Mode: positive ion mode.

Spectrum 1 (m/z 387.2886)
strong (>30%): 107.085 [C8H11+] 119.085 [C9H11+] 369.278 [C25H37O2+ loss of H2O] 387.288 [C25H39O3+ (precursor)]
medium (5-30%): 55.054 [C4H7+] 81.070 [C6H9+] 93.070 [C7H9+] 95.085 [C7H11+] 105.070 [C8H9+] 115.075 [C6H11O2+] 133.101 [C10H13+] 145.101 [C11H13+] 147.117 [C11H15+] 157.101 [C12H13+] 159.117 [C12H15+] 199.148 [C15H19+] 213.163 [C16H21+] 337.252 [C24H33O+ loss of CH6O2]
Interpretation: The ion is C25H39O3+. Likely class: Steroids and steroid derivatives. Confidence 1.00. Elutes at 414 s.

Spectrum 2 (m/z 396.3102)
strong (>30%): 85.028 [C4H5O2+] 396.310 [C23H42NO4+ (precursor)]
medium (5-30%): 55.054 [C4H7+] 60.081 [C3H10N+] 69.070 [C5H9+]
weak (<5%): 57.034 67.054 81.070 [C6H9+] 83.085 95.085 144.102
Interpretation: The ion is C23H42NO4+. Confidence 1.00. Elutes at 395 s.

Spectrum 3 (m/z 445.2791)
strong (>30%): 55.054 [C4H7+] 69.070 [C5H9+] 97.101 [C7H13+] 189.112 [C9H17O4+] 257.174 [C14H25O4+] 285.206 [C16H29O4+] 427.268 [C23H39O7+ loss of H2O]
medium (5-30%): 67.054 [C5H7+] 79.054 [C6H7+] 81.070 [C6H9+] 83.085 [C6H11+] 93.070 [C7H9+] 107.085 [C8H11+] 125.096 [C8H13O+] 135.117 [C10H15+] 143.070 [C7H11O3+] 217.144 [C11H21O4+] 229.143 [C12H21O4+]
Interpretation: Likely formula C23H40O8 ([M+H]+, ion C23H41O8+). Confidence 0.96. Elutes at 407 s.
Possible structures for C23H40O8 [M+H]+ (probability): CC(C)(COC(=O)CCCCCCCC(=O)O)COC(=O)CCCCCCCC(=O)O (in silico): 0.14 | something else: 0.86

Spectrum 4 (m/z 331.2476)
strong (>30%): 69.070 [C5H9+] 245.174 [C13H25O4+ loss of C5H10O] 313.237 [C18H33O4+ loss of H2O]
medium (5-30%): 55.055 [C4H7+] 57.070 [C4H9+] 67.054 [C5H7+] 79.054 [C6H7+] 81.070 [C6H9+] 83.085 [C6H11+] 93.070 [C7H9+] 95.086 [C7H11+] 97.065 [C6H9O+] 97.101 [C7H13+] 107.086 [C8H11+] 121.102 [C9H13+] 163.148 [C12H19+] 173.133 181.159 [C12H21O+]
Interpretation: Likely formula C18H34O5 ([M+H]+, ion C18H35O5+). Confidence 0.99. Elutes at 410 s.
Possible structures for C18H34O5 [M+H]+ (probability): CC(C)(CO)COC(=O)CCCCCCCCCCCC(=O)O (in silico): 0.19 | 12-(6-hydroxyhexanoyloxy)dodecanoic acid, O=C(O)CCCCCCCCCCCOC(=O)CCCCCO: 0.05 | 13-(5-hydroxypentoxy)-13-oxotridecanoic acid, O=C(O)CCCCCCCCCCCC(=O)OCCCCCO: 0.04 | something else: 0.72

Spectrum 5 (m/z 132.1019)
strong (>30%): 86.096 [C5H12N+ loss of CH2O2]
medium (5-30%): 88.004 89.002 97.009 98.007
weak (<5%): 69.070 106.015 115.964 117.959 132.102 [C6H14NO2+ (precursor)]
Interpretation: Likely formula C6H13NO2 ([M+H]+, ion C6H14NO2+). Confidence 1.00. Elutes at 396 s.
Possible structures for C6H13NO2 [M+H]+ (probability): Leucine, CC(C)CC(N)C(=O)O: 0.13 | Isoleucine, CCC(C)C(N)C(=O)O: 0.06 | Norleucine, CCCCC(N)C(=O)O: 0.04 | something else: 0.77

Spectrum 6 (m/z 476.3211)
strong (>30%): 69.070 [C5H9+] 97.101 [C7H13+] 257.174 [C14H25O4+] 271.190 [C15H27O4+] 441.284 [C24H41O7+ loss of H2O + NH3]
medium (5-30%): 55.054 [C4H7+] 67.054 [C5H7+] 79.054 [C6H7+] 81.070 [C6H9+] 83.085 [C6H11+] 93.070 [C7H9+] 95.085 [C7H11+] 107.085 [C8H11+] 121.101 [C9H13+] 125.096 [C8H13O+] 139.112 [C9H15O+] 189.112 [C9H17O4+] 203.128 [C10H19O4+]
Interpretation: Likely formula C24H42O8 ([M+NH4]+, ion C24H46NO8+). Likely class: Fatty Acyls. Confidence 1.00. Elutes at 415 s.
Possible structures for C24H42O8 [M+NH4]+ (probability): CC(C)(COC(=O)CCCCCCCCC(=O)O)COC(=O)CCCCCCCC(=O)O (in silico): 0.17 | 10-[4-(9-carboxynonanoyloxy)butoxy]-10-oxodecanoic acid, O=C(O)CCCCCCCCC(=O)OCCCCOC(=O)CCCCCCCCC(=O)O: 0.04 | something else: 0.79

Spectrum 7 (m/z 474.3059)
strong (>30%): 69.070 [C5H9+] 95.085 [C7H11+] 257.174 [C14H25O4+] 269.174 [C15H25O4+] 439.269 [C24H39O7+ loss of H2O + NH3]
medium (5-30%): 55.054 [C4H7+] 67.054 [C5H7+] 79.054 [C6H7+] 81.070 [C6H9+] 83.085 [C6H11+] 97.101 [C7H13+] 109.102 [C8H13+] 119.085 [C9H11+] 125.096 [C8H13O+] 137.096 [C9H13O+] 189.112 [C9H17O4+] 255.158 [C14H23O4+] 271.190 [C15H27O4+]
Interpretation: Likely formula C24H40O8 ([M+NH4]+, ion C24H44NO8+). Confidence 0.91. Elutes at 410 s.
Possible structures for C24H40O8 [M+NH4]+ (probability): CC(C)(COC(=O)CCCCCCC=CC(=O)O)COC(=O)CCCCCCCC(=O)O (in silico): 0.14 | something else: 0.86

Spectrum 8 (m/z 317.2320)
strong (>30%): 69.070 [C5H9+] 149.133 [C11H17+] 231.159 [C12H23O4+ loss of C5H10O] 299.221 [C17H31O4+ loss of H2O]
medium (5-30%): 55.054 [C4H7+] 67.054 [C5H7+] 79.054 [C6H7+] 81.070 [C6H9+] 83.085 [C6H11+] 93.070 [C7H9+] 95.086 [C7H11+] 97.065 [C6H9O+] 107.086 [C8H11+] 109.101 [C8H13+] 111.081 [C7H11O+] 121.101 [C9H13+] 159.117 [C12H15+] 167.143 [C11H19O+]
Interpretation: Likely formula C17H32O5 ([M+H]+, ion C17H33O5+). Confidence 0.98. Elutes at 391 s.
Possible structures for C17H32O5 [M+H]+ (probability): CC(C)(CO)COC(=O)CCCCCCCCCCC(=O)O (in silico): 0.21 | 12-(5-hydroxypentoxy)-12-oxododecanoic acid, O=C(O)CCCCCCCCCCC(=O)OCCCCCO: 0.05 | something else: 0.74

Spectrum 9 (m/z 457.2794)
strong (>30%): 55.054 [C4H7+] 67.054 [C5H7+] 69.070 [C5H9+] 81.070 [C6H9+] 93.070 [C7H9+] 95.085 [C7H11+] 97.101 [C7H13+] 109.101 [C8H13+] 125.096 [C8H13O+] 137.096 [C9H13O+] 257.175 [C14H25O4+] 269.174 [C15H25O4+] 271.190 [C15H27O4+] 439.268 [C24H39O7+ loss of H2O]
medium (5-30%): 83.086 [C6H11+] 119.086 [C9H11+] 123.081 [C8H11O+] 255.159 [C14H23O4+]
Interpretation: The ion is C24H41O8+. Confidence 0.96. Elutes at 411 s.

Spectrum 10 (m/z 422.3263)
strong (>30%): 85.028 [C4H5O2+] 422.325 [C25H44NO4+ (precursor)]
medium (5-30%): 60.081 [C3H10N+] 67.054 [C5H7+] 81.070 [C6H9+] 95.085 [C7H11+] 109.101 [C8H13+]
weak (<5%): 55.055 57.034 69.070 79.054 93.070 123.117 144.102
Interpretation: acylcarnitine; CAR 18:3; C25H43NO4; [M+H]+. Elutes at 404 s.

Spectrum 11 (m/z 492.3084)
strong (>30%): 86.096 [C5H12N+] 104.107 [C5H14NO+] 184.073 [C5H15NO4P+] 492.307 [C24H47NO7P+ (precursor)]
medium (5-30%): 60.081 [C3H10N+] 81.070 [C6H9+] 125.000 [C2H6O4P+] 451.215 474.298 [C24H45NO6P+ loss of H2O]
weak (<5%): 55.054 67.054 71.073 119.086 285.092 363.817 474.209 486.987
Interpretation: Fragments are those of a lysophosphatidylcholine. Mass fits LPC 16:2, C24H46NO7P, as [M+H]+. Elutes at 408 s.

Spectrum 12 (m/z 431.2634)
strong (>30%): 69.070 [C5H9+] 285.206 [C16H29O4+]
medium (5-30%): 55.054 [C4H7+] 81.070 [C6H9+] 83.049 [C5H7O+] 83.085 [C6H11+] 93.070 [C7H9+] 95.085 [C7H11+] 97.065 [C6H9O+] 101.060 [C5H9O2+] 107.085 [C8H11+] 111.044 [C6H7O2+] 129.055 [C6H9O3+] 135.117 [C10H15+] 153.127 [C10H17O+] 215.127 [C11H19O4+] 217.143 [C11H21O4+] 413.252 [C22H37O7+ loss of H2O]
Interpretation: Likely formula C22H38O8 ([M+H]+, ion C22H39O8+). Confidence 0.94. Elutes at 397 s.
Possible structures for C22H38O8 [M+H]+ (probability): CC(C)(COC(=O)CCCCCCCCCC(=O)O)COC(=O)CCCCC(=O)O (in silico): 0.20 | something else: 0.80

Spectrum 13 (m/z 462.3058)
strong (>30%): 69.070 [C5H9+] 97.101 [C7H13+] 125.096 [C8H13O+] 189.112 [C9H17O4+] 257.174 [C14H25O4+] 427.268 [C23H39O7+ loss of H2O + NH3]
medium (5-30%): 55.054 [C4H7+] 67.054 [C5H7+] 79.054 [C6H7+] 81.070 [C6H9+] 83.085 [C6H11+] 93.070 [C7H9+] 107.085 [C8H11+] 153.091 [C9H13O2+] 171.101 [C9H15O3+] 239.164 [C14H23O3+]
weak (<5%): 69.033 [C4H5O+] 135.080 [C9H11O+]
Interpretation: Likely formula C23H40O8 ([M+NH4]+, ion C23H44NO8+). Confidence 1.00. Elutes at 401 s.
Possible structures for C23H40O8 [M+NH4]+ (probability): CC(C)(COC(=O)CCCCCCCC(=O)O)COC(=O)CCCCCCCC(=O)O (in silico): 0.13 | O=C(O)CCCCCCCC(=O)OCCCCCOC(=O)CCCCCCCC(=O)O (in silico): 0.03 | something else: 0.84

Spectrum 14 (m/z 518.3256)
strong (>30%): 86.096 [C5H12N+] 184.073 [C5H15NO4P+]
medium (5-30%): 60.081 [C3H10N+] 125.000 [C2H6O4P+]
weak (<5%): 71.073 98.984 104.107 126.022 464.284 465.285 518.323 [C26H49NO7P+ (precursor)]
Interpretation: Lipid: LPC 18:3 (C26H48NO7P, [M+H]+). Elutes at 412 s.

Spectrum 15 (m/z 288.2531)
strong (>30%): 88.076 [C4H10NO+] 106.086 [C4H12NO2+]
medium (5-30%): 57.070 [C4H9+] 70.065 [C4H8N+] 227.200 [C14H27O2+ loss of C2H7NO] 288.253 [C16H34NO3+ (precursor)]
weak (<5%): 71.086 [C5H11+] 85.101 [C6H13+] 91.063 95.086 [C7H11+] 270.245
Interpretation: [M+H]+, C16H33NO3, CCCCCCCCCCCC(=O)N(CCO)CCO, Lauryl diethanolamide [level 2] Branching and double-bond position are not determined by this spectrum. Compound class: Fatty Acyls. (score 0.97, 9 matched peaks). Elutes at 411 s.

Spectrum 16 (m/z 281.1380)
strong (>30%): 69.033 [C4H5O+] 107.085 [C8H11+] 135.080 [C9H11O+]
medium (5-30%): 55.054 [C4H7+] 57.034 [C3H5O+] 61.029 [C2H5O2+] 81.033 [C5H5O+] 83.049 [C5H7O+] 85.028 [C4H5O2+] 91.039 [C3H7O3+] 105.070 [C8H9+] 109.065 [C7H9O+] 111.044 [C6H7O2+] 119.086 [C9H11+] 129.055 [C6H9O3+] 147.065 [C6H11O4+]
weak (<5%): 73.028 [C3H5O2+] 87.044 [C4H7O2+]
Interpretation: The ion is C15H21O5+. Confidence 1.00. Elutes at 399 s.
Possible structures for C15H22O6 [M+H-H2O]+ (probability): Cc1ccc(C2OC(CO)C(O)C(C(O)CO)O2)cc1C: 0.27 | Cc1ccc(C2OCC(O)C(C(O)C(O)CO)O2)cc1C: 0.09 | Cc1ccc(C2OCC(O)C(C(O)C(O)CO)O2)c(C)c1: 0.07 | something else: 0.57

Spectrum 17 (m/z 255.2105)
strong (>30%): 255.210 [C19H27+ (precursor)]
medium (5-30%): 81.070 [C6H9+] 93.070 [C7H9+] 95.086 [C7H11+] 105.070 [C8H9+] 131.085 [C10H11+] 133.101 [C10H13+] 145.101 [C11H13+] 147.117 [C11H15+] 159.117 [C12H15+ loss of C7H12] 161.132 [C12H17+ loss of C7H10] 173.133 [C13H17+ loss of C6H10] 199.148 [C15H19+ loss of C4H8]
weak (<5%): 67.054 [C5H7+] 107.085 [C8H11+] 109.101 [C8H13+] 119.086 [C9H11+] 187.148 [C14H19+ loss of C5H8]
Interpretation: The ion is C19H27+. Likely class: Steroids and steroid derivatives. Confidence 1.00. Elutes at 413 s.

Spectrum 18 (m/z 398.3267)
strong (>30%): 85.028 [C4H5O2+] 398.326 [C23H44NO4+ (precursor)]
medium (5-30%): 60.081 [C3H10N+]
weak (<5%): 57.034 69.070 81.070 95.085 144.102 339.252
Interpretation: The ion is C23H44NO4+. Likely class: Fatty Acyls. Confidence 1.00. Elutes at 409 s.

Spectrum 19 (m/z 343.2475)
strong (>30%): 69.070 [C5H9+] 97.101 [C7H13+] 125.096 [C8H13O+] 189.112 [C9H17O4+] 343.248 [C19H35O5+ (precursor)]
medium (5-30%): 55.054 [C4H7+] 67.054 [C5H7+] 79.054 [C6H7+] 81.070 [C6H9+] 83.085 [C6H11+] 93.070 [C7H9+] 107.085 [C8H11+] 109.065 [C7H9O+] 221.153 239.164 [C14H23O3+] 257.174 [C14H25O4+ loss of C5H10O]
weak (<5%): 55.018 [C3H3O+] 109.101 [C8H13+]
Interpretation: The ion is C19H35O5+. Confidence 0.97. Elutes at 389 s.

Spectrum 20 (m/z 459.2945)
strong (>30%): 55.054 [C4H7+] 69.070 [C5H9+] 97.101 [C7H13+] 125.096 [C8H13O+] 257.174 [C14H25O4+] 271.190 [C15H27O4+] 441.284 [C24H41O7+ loss of H2O]
medium (5-30%): 67.054 [C5H7+] 79.054 [C6H7+] 81.070 [C6H9+] 83.085 [C6H11+] 93.070 [C7H9+] 95.085 [C7H11+] 107.085 [C8H11+] 121.101 [C9H13+] 139.112 [C9H15O+] 189.112 [C9H17O4+] 203.127 [C10H19O4+]
Interpretation: Likely formula C24H42O8 ([M+H]+, ion C24H43O8+). Confidence 0.99. Elutes at 415 s.
Possible structures for C24H42O8 [M+H]+ (probability): CC(C)(COC(=O)CCCCCCCCC(=O)O)COC(=O)CCCCCCCC(=O)O (in silico): 0.20 | something else: 0.80

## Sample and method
Species: Mus musculus
MS platform: Q Exactive
Sample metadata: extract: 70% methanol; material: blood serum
Title: BAAT knockout mouse metabolome
Keywords: Mouse, bile acid, BAAT
MassIVE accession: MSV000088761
